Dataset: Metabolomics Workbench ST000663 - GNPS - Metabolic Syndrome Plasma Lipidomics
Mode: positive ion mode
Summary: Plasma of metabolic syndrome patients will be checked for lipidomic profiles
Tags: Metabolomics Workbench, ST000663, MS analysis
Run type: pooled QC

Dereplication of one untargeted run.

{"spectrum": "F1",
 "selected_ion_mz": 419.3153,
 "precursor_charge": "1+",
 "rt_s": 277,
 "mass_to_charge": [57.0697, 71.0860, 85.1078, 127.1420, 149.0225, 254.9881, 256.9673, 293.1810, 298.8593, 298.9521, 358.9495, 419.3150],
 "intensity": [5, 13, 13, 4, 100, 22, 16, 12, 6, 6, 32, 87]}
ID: The ion is C26H43O4+.
Peaks: m/z 57.0697 C4H9+; m/z 71.0860 C5H11+; m/z 149.0225 C8H5O3+; m/z 419.3150 C26H43O4+ precursor
Ranked candidates for C26H42O4 [M+H]+: bis(4,6-dimethylheptyl) benzene-1,2-dicarboxylate, CC(C)CC(C)CCCOC(=O)c1ccccc1C(=O)OCCCC(C)CC(C)C 0.11; Diisononyl phthalate, CC(C)CCCCCCOC(=O)c1ccccc1C(=O)OCCCCCCC(C)C 0.05; Octyl decyl phthalate, CCCCCCCCCCOC(=O)c1ccccc1C(=O)OCCCCCCCC 0.04; CCCCCCCCCOC(=O)c1ccccc1C(=O)OCCC(C)CC(C)(C)C 0.04; Dinonyl phthalate, CCCCCCCCCOC(=O)c1ccccc1C(=O)OCCCCCCCCC 0.04; something else 0.72

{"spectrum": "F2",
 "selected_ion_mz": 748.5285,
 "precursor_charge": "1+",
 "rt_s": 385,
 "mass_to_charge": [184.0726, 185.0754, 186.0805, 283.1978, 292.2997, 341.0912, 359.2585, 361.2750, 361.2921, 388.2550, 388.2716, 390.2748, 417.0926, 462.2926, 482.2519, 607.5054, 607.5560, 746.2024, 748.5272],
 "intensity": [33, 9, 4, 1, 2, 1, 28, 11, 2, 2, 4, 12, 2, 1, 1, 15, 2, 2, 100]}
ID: The ion is C43H75NO7P+.
Peaks: m/z 184.0726 C5H15NO4P+; m/z 292.2997 C20H38N+; m/z 359.2585 C23H35O3+; m/z 361.2750 C23H37O3+; m/z 390.2748 C20H41NO4P+; m/z 748.5272 C43H75NO7P+ precursor

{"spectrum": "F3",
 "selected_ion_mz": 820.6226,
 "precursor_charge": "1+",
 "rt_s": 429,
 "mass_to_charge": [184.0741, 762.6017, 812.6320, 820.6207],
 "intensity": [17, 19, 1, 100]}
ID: ether phosphatidylcholine; PC O-40:6; C48H86NO7P; [M+H]+. Only the total of carbons and double bonds is known.
Peaks: m/z 184.0741 C5H15NO4P+; m/z 820.6207 C48H87NO7P+ precursor

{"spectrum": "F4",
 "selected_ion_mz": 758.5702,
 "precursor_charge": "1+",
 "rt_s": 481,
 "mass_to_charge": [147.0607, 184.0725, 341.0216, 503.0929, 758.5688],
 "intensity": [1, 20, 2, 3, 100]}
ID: Level 3: PC 34:2 | C42H80NO8P | [M+H]+. Only the total of carbons and double bonds is known.
Peaks: m/z 184.0725 C5H15NO4P+; m/z 758.5688 C42H81NO8P+ precursor

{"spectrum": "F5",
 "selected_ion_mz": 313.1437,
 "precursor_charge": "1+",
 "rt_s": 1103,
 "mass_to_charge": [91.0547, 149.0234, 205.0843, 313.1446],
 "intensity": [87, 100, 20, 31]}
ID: [M+H]+ of C19H20O4: Benzyl butyl phthalate, CCCCOC(=O)c1ccccc1C(=O)OCc1ccccc1, or an isomer much like it. Likely class: Benzene and substituted derivatives.
Peaks: m/z 91.0547 C7H7+; m/z 149.0234 C8H5O3+; m/z 313.1446 C19H21O4+ precursor
Ranked candidates for C19H20O4 [M+H]+: Benzyl butyl phthalate, CCCCOC(=O)c1ccccc1C(=O)OCc1ccccc1 0.42; something else 0.58
